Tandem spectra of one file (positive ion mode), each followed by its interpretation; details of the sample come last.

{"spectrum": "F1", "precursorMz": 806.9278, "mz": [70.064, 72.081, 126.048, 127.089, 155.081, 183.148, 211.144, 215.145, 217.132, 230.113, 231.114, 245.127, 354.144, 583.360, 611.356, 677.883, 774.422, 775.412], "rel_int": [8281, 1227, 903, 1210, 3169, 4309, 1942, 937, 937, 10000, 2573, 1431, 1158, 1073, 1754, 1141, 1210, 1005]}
No confident match or formula. RT = 11.0 min

{"spectrum": "F2", "precursorMz": 97.1012, "z": "1+", "mz": [55.054, 56.964, 69.033, 72.023, 77.022, 86.988], "rel_int": [10000, 840, 1030, 2114, 922, 1111], "ann": ["C4H7+", "", "", "", "", ""]}
Composition C7H13+; not identified further. (p = 0.92). RT = 11.1 min

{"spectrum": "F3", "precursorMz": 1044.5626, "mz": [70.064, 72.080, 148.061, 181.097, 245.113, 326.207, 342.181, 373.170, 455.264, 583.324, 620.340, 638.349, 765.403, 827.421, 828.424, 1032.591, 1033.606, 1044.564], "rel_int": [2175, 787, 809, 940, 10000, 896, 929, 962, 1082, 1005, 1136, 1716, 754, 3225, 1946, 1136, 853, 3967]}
Unknown. RT = 11.1 min

{"spectrum": "F4", "precursorMz": 335.2194, "z": "1+", "mz": [71.048, 86.095, 103.052, 120.080, 179.104, 180.031, 180.107, 197.117, 254.996], "rel_int": [384, 347, 412, 347, 10000, 319, 1340, 1125, 394], "ann": ["", "", "", "", "C9H16NaO2+", "", "", "C11H17O3+", ""]}
Composition C18H32NaO4+; not identified further. (p = 0.93). RT = 11.1 min

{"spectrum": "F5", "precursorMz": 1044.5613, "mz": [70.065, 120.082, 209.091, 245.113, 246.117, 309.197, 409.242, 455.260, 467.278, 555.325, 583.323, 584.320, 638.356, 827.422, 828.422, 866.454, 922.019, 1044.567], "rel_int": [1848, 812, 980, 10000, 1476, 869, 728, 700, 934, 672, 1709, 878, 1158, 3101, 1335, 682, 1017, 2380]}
Unassigned. RT = 11.1 min

{"spectrum": "F6", "precursorMz": 228.1386, "z": "1+", "mz": [77.039, 92.051, 105.032, 105.044, 117.057, 120.045, 130.066, 131.072, 154.064, 158.061, 159.068, 160.076, 170.061, 172.076, 186.091, 198.091, 199.098, 228.139], "rel_int": [376, 357, 288, 308, 303, 1017, 1246, 543, 352, 1110, 4443, 577, 284, 889, 371, 547, 313, 10000], "ann": ["C6H5+", "", "", "", "", "C7H6NO+", "C9H8N+", "", "", "C10H8NO+", "C10H9NO+•", "C10H10NO+", "C11H8NO+", "C11H10NO+", "C12H12NO+", "C13H12NO+", "", "C15H18NO+ precursor"]}
Ion C15H18NO+, likely [M+H]+ of C15H17NO; structure open. Likely class: Quinolines and derivatives. (p = 0.93). RT = 11.4 min.
Structure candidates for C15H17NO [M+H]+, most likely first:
- 18% 2-[(E)-3-methylpent-2-enyl]-1H-quinolin-4-one, CCC(C)=CCc1cc(=O)c2ccccc2[nH]1
- 7% CCCC=CCc1cc(=O)c2ccccc2[nH]1 (in silico)
- 75% not listed

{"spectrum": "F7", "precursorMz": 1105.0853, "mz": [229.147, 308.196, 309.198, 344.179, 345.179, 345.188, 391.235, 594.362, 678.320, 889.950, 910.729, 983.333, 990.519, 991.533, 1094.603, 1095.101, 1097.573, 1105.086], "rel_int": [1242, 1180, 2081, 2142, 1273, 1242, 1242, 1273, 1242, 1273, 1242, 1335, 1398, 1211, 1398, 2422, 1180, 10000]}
Unassigned. RT = 11.4 min

{"spectrum": "F8", "precursorMz": 212.0827, "z": "1+", "mz": [58.960, 70.066, 86.098, 98.063, 140.050, 141.052, 142.065, 143.058, 144.081, 166.056, 167.060, 168.065, 169.077, 170.085, 185.071, 195.056, 195.121, 198.080], "rel_int": [788, 941, 1400, 1182, 7310, 1466, 831, 1204, 1094, 1028, 10000, 1772, 4727, 2363, 1772, 1663, 853, 1226], "ann": ["", "", "", "", "C10H6N+", "", "C10H8N+", "", "C10H10N+", "", "C11H7N2+", "", "C11H9N2+", "", "C11H9N2O+", "C12H7N2O+", "", ""]}
Ion C12H10N3O+, likely [M+H]+ of C12H9N3O; structure open. (p = 0.96). RT = 11.4 min

{"spectrum": "F9", "precursorMz": 225.0660, "z": "1+", "mz": [102.034, 130.041, 152.050, 153.045, 179.061, 180.061, 207.055, 208.059, 225.065], "rel_int": [406, 373, 967, 566, 3723, 358, 10000, 1101, 456], "ann": ["", "", "C11H6N+", "", "C12H7N2+", "", "C13H7N2O+", "", "C13H9N2O2+ precursor"]}
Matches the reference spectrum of phenazine-1-carboxylic acid. Formula C13H8N2O2, ion [M+H]+, structure O=C(O)c1cccc2nc3ccccc3nc12. A positional isomer or stereoisomer could give the same spectrum. RT = 11.5 min

{"spectrum": "F10", "precursorMz": 230.1535, "z": "1+", "mz": [68.012, 86.097, 92.052, 92.062, 93.057, 94.060, 113.985, 120.045, 130.066, 144.045, 146.061, 157.040, 158.060, 159.068, 160.073, 172.076, 185.109, 230.154], "rel_int": [109, 107, 102, 121, 96, 88, 88, 418, 1166, 180, 143, 98, 600, 1526, 176, 807, 90, 10000], "ann": ["C3H2NO+", "C5H12N+", "", "", "", "", "", "C7H6NO+", "C9H8N+", "C9H6NO+", "C9H8NO+", "", "C10H8NO+", "C10H9NO+•", "", "C11H10NO+", "", "C15H20NO+ precursor"]}
Ion C15H20NO+, likely [M+H]+ of C15H19NO; structure open. (p = 0.96). RT = 12.1 min.
Structure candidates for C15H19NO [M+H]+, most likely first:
- 19% 2-hexyl-1H-quinolin-4-one, CCCCCCc1cc(=O)c2ccccc2[nH]1 (in silico)
- 5% 2-(2,3-dimethylbutyl)quinoline-4-one, CC(C)C(C)Cc1cc(=O)c2ccccc2[nH]1
- 4% 2-(4-methylpentan-2-yl)-1H-quinolin-4-one, CC(C)CC(C)c1cc(=O)c2ccccc2[nH]1
- 72% not listed

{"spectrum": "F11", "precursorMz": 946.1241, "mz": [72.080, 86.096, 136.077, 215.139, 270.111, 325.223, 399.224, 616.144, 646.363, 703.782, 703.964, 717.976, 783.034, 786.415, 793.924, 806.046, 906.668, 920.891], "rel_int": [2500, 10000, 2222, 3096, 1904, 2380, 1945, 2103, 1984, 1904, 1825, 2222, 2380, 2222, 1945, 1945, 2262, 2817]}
No annotation. RT = 12.3 min

{"spectrum": "F12", "precursorMz": 321.1014, "z": "1+", "mz": [66.033, 77.039, 78.040, 93.047, 103.054, 120.055, 121.044, 131.060, 140.055, 167.016, 167.029, 168.019, 180.071, 184.080, 198.039, 235.127, 240.112, 256.117], "rel_int": [3137, 1495, 2053, 1847, 3635, 2083, 1261, 2112, 1115, 10000, 1320, 1115, 1085, 1202, 1144, 1115, 2200, 2229], "ann": ["C4H4N+", "C6H5+", "", "C2H9N2S+", "C8H7+", "C6H6N3+", "C3H9N2OS+", "C8H7N2+", "", "C8H7O2S+", "C7H7N2OS+", "", "", "C9H14NOS+", "", "", "", ""]}
Ion C14H17N4O3S+, likely [M+H]+ of C14H16N4O3S; structure open. (p = 0.92). RT = 12.4 min.
Structure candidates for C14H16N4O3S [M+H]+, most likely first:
- 38% Cc1cnc(C(=O)NCCc2ccc(S(N)(=O)=O)cc2)cn1
- 3% Cc1cncc(C(=O)NCCc2ccc(S(N)(=O)=O)cc2)n1
- 59% not listed

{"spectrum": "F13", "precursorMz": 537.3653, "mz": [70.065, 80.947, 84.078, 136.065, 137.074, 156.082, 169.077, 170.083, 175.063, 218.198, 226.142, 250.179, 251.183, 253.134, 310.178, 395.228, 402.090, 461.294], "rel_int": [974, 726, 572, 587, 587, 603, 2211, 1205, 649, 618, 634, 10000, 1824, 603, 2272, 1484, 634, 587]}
No confident match or formula. RT = 12.7 min

{"spectrum": "F14", "precursorMz": 415.2016, "z": "1+", "mz": [106.065, 117.045, 124.038, 192.938, 235.069, 251.090, 266.109, 270.092, 300.890, 326.136, 327.086, 328.998, 342.099, 342.114, 357.133, 371.138, 371.159, 415.202], "rel_int": [1051, 841, 1411, 1051, 1501, 1081, 1321, 1892, 1201, 991, 1292, 871, 1411, 1351, 1171, 10000, 1051, 9487], "ann": ["C7H8N+", "C7H5N2+", "", "", "", "", "C21H14+•", "C19H12NO+", "", "", "", "", "", "C22H16NO3+", "", "C23H19N2O3+", "", "C26H27N2O3+ precursor"]}
Composition C26H27N2O3+; not identified further. Likely class: Benzopyrans. (p = 0.94). RT = 12.9 min

{"spectrum": "F15", "precursorMz": 242.1536, "z": "1+", "mz": [128.063, 129.070, 130.065, 145.053, 154.064, 156.081, 159.068, 166.065, 167.073, 168.081, 172.076, 183.068, 184.076, 185.083, 186.090, 242.154], "rel_int": [105, 173, 143, 120, 83, 211, 443, 104, 285, 490, 329, 345, 2534, 1130, 240, 10000], "ann": ["", "C10H9+", "C9H8N+", "", "", "C11H10N+", "C10H9NO+•", "", "C12H9N+•", "C12H10N+", "C11H10NO+", "", "C12H10NO+", "C12H11NO+•", "", "C16H20NO+ precursor"]}
Precursor ion composition C16H20NO+; no structure assigned. RT = 13.1 min

{"spectrum": "F16", "precursorMz": 304.1902, "z": "1+", "mz": [55.053, 69.069, 130.066, 136.064, 144.044, 158.062, 159.068, 162.056, 167.074, 172.075, 173.076, 176.070, 183.067, 184.077, 198.091, 286.180, 287.182, 304.189], "rel_int": [456, 843, 2445, 600, 767, 2642, 3538, 478, 896, 569, 623, 1792, 2096, 2065, 1436, 10000, 2103, 3555], "ann": ["", "C5H9+", "C9H8N+", "", "C9H6NO+", "", "C10H9NO+•", "C9H8NO2+", "", "", "", "C10H10NO2+", "", "", "", "C18H24NO2+", "", "C18H26NO3+ precursor"]}
Composition C18H26NO3+; not identified further. (p = 1.00). RT = 13.1 min

{"spectrum": "F17", "precursorMz": 487.3318, "z": "1+", "mz": [159.068, 160.073, 172.076, 244.169, 245.173], "rel_int": [3337, 451, 948, 10000, 1938], "ann": ["C10H9NO+•", "", "C11H10NO+", "C16H22NO+", ""]}
Composition C32H43N2O2+; not identified further. (p = 0.99). RT = 13.1 min

{"spectrum": "F18", "precursorMz": 316.2118, "z": "1+", "mz": [56.049, 57.070, 70.028, 71.085, 74.059, 81.069, 85.100, 95.085, 98.061, 102.056, 120.066, 137.130, 144.065, 155.144, 156.914, 197.154, 198.160, 298.202], "rel_int": [7437, 2085, 1683, 955, 10000, 1633, 1231, 1809, 2412, 8491, 6382, 930, 1809, 3191, 854, 5806, 1130, 1835], "ann": ["C3H6N+", "C4H9+ (piece *CCCC)", "C3H4NO+", "", "C3H8NO+", "C6H9+", "", "C7H11+", "C5H8NO+", "C4H8NO2+", "C4H10NO3+ (piece *NC(CCO)C(=O)O)", "", "", "C10H19O+ (piece *C(=O)CCCCCCCCC)", "", "C12H21O2+ (piece *C(=O)CC(=O)CCCCCCCCC)", "", "C16H28NO4+"]}
[M+H]+ of C16H29NO5; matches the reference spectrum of CCCCCCCCCC(=O)CC(=O)NC(CCO)C(=O)O. RT = 13.1 min

{"spectrum": "F19", "precursorMz": 276.1593, "z": "1+", "mz": [55.052, 57.035, 57.069, 69.072, 97.101, 103.056, 104.049, 105.055, 118.065, 129.071, 132.045, 134.060, 146.059, 160.039, 162.054, 170.956, 178.051, 181.091], "rel_int": [1932, 1288, 9150, 1492, 5117, 1729, 6509, 1729, 1423, 1288, 10000, 4373, 3762, 7119, 2507, 1288, 5288, 1729], "ann": ["", "C3H5O+", "C4H9+", "", "C7H13+", "", "C7H6N+", "", "C8H8N+", "C10H9+", "C8H6NO+", "C8H8NO+", "C9H8NO+", "C9H6NO2+", "", "", "C9H8NO3+", ""]}
Ion C16H22NO3+, likely [M+H]+ of C16H21NO3; structure open. (p = 0.92). RT = 13.4 min.
Structure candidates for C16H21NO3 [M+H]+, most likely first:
- 33% 3-Heptyl-3-hydroxy-2,4(1H,3H)-quinoline-dione, CCCCCCCC1(O)C(=O)c2ccccc2N=C1O
- 6% 2-heptyl-4-hydroxy-1-oxido-4H-quinolin-1-ium-3-one, CCCCCCCC1=[N+]([O-])c2ccccc2C(O)C1=O
- 61% not listed

{"spectrum": "F20", "precursorMz": 343.2967, "z": "1+", "mz": [55.054, 57.070, 58.064, 67.055, 71.083, 77.004, 80.947, 95.084, 98.984, 98.993, 102.044, 102.053, 105.070, 174.990, 223.166, 240.233, 241.236, 244.992], "rel_int": [356, 1322, 511, 467, 378, 878, 367, 422, 367, 478, 356, 500, 511, 367, 378, 10000, 1411, 411], "ann": ["", "C4H9+", "", "", "", "", "", "", "", "", "", "", "C8H9+", "", "", "C15H30NO+", "", ""]}
Composition C19H39N2O3+; not identified further. (p = 1.00). RT = 13.6 min

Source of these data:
Source: Pseudomonas aeruginosa
Instrument: timsTOF Pro
Preparation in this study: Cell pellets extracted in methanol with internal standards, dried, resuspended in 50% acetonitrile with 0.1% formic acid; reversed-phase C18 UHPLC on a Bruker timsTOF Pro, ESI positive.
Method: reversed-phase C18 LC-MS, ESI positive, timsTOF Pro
Time: grown to OD600 about 2
Material: bacterial cell pellet
Medium: LB medium
Extract: methanol
Strain: isolate ZG302383
Dataset: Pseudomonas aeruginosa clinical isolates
